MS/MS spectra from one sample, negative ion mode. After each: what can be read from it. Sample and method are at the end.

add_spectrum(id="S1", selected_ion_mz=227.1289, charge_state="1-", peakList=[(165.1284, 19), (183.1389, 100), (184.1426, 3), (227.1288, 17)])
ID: Ion formula C12H19O4-; adduct and structure open. CE 27.5.
Peak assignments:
- 165.1284 = C11H17O- (CH2O3 lost)
- 183.1389 = C11H19O2- (CO2 lost)
- 227.1288 = C12H19O4- (precursor)

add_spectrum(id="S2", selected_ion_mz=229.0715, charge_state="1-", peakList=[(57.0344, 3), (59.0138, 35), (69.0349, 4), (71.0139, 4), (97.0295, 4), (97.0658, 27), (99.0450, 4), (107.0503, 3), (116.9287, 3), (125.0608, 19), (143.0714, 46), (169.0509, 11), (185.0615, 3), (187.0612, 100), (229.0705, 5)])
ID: Ion formula C10H13O6-; adduct and structure open. CE 27.5.
Peak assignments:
- 59.0138 = C2H3O2-
- 97.0658 = C6H9O-
- 99.0450 = C5H7O2-
- 125.0608 = C7H9O2-
- 143.0714 = C7H11O3- (C3H2O3 lost)
- 169.0509 = C8H9O4- (C2H4O2 lost)
- 187.0612 = C8H11O5- (C2H2O lost)
- 229.0705 = C10H13O6- (precursor)

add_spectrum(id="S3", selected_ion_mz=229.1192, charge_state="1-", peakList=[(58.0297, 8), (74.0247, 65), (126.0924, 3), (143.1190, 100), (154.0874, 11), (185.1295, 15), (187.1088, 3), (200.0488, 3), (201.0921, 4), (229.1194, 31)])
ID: Ion C10H17N2O4-, likely [M-H]- of C10H18N2O4; structure open. Class: Carboxylic acids and derivatives. CE 27.5.
Peak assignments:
- 58.0297 = C2H4NO-
- 74.0247 = C2H4NO2-
- 143.1190 = C7H15N2O- (C3H2O3 lost)
- 154.0874 = C8H12NO2- (C2H5NO2 lost)
- 185.1295 = C9H17N2O2- (CO2 lost)
- 229.1194 = C10H17N2O4- (precursor)
Candidates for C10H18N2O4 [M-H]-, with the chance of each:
- 12% 2-[[(2S)-2-acetamido-4-methylpentanoyl]amino]acetic acid, CC(=O)NC(CC(C)C)C(=O)NCC(=O)O
- 12% 2-[[(2S,3S)-2-acetamido-3-methylpentanoyl]amino]acetic acid, CCC(C)C(NC(C)=O)C(=O)NCC(=O)O (in silico)
- 76% none of these

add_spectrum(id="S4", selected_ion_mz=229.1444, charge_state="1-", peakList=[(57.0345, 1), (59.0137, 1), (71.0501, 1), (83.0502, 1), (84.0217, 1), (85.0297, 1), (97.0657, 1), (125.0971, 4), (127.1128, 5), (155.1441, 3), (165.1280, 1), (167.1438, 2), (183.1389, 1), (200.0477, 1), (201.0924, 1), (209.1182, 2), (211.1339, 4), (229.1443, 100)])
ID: Ion formula C12H21O4-; adduct and structure open. CE 27.5.
Peak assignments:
- 57.0345 = C3H5O-
- 59.0137 = C2H3O2-
- 71.0501 = C4H7O-
- 83.0502 = C5H7O-
- 85.0297 = C4H5O2-
- 97.0657 = C6H9O-
- 125.0971 = C8H13O-
- 127.1128 = C8H15O-
- 155.1441 = C10H19O- (C2H2O3 lost)
- 165.1280 = C11H17O- (CH2O2 + H2O lost)
- 167.1438 = C11H19O- (CH2O3 lost)
- 183.1389 = C11H19O2- (CH2O2 lost)
- 211.1339 = C12H19O3- (H2O lost)
- 229.1443 = C12H21O4- (precursor)

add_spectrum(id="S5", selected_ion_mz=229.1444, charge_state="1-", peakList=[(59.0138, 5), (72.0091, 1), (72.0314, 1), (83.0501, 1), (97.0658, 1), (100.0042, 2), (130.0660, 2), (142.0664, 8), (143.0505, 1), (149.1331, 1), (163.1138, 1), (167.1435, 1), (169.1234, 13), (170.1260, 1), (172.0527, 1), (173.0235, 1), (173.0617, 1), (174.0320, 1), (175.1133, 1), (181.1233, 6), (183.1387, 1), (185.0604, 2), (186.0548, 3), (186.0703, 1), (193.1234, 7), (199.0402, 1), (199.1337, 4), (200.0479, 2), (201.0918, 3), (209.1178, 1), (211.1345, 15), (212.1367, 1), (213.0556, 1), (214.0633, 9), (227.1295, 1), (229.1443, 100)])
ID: Ion formula C12H21O4-; adduct and structure open. CE 27.5.
Peak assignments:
- 59.0138 = C2H3O2-
- 83.0501 = C5H7O-
- 149.1331 = C11H17- (CH4O4 lost)
- 169.1234 = C10H17O2- (C2H4O2 lost)
- 181.1233 = C11H17O2- (CH4O2 lost)
- 183.1387 = C11H19O2- (CH2O2 lost)
- 193.1234 = C12H17O2- (2 H2O lost)
- 199.1337 = C11H19O3- (CH2O lost)
- 211.1345 = C12H19O3- (H2O lost)
- 229.1443 = C12H21O4- (precursor)

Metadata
Organism listed for the study: Adiantum capillus-veneris
Mass spectrometer: Q Exactive
Study: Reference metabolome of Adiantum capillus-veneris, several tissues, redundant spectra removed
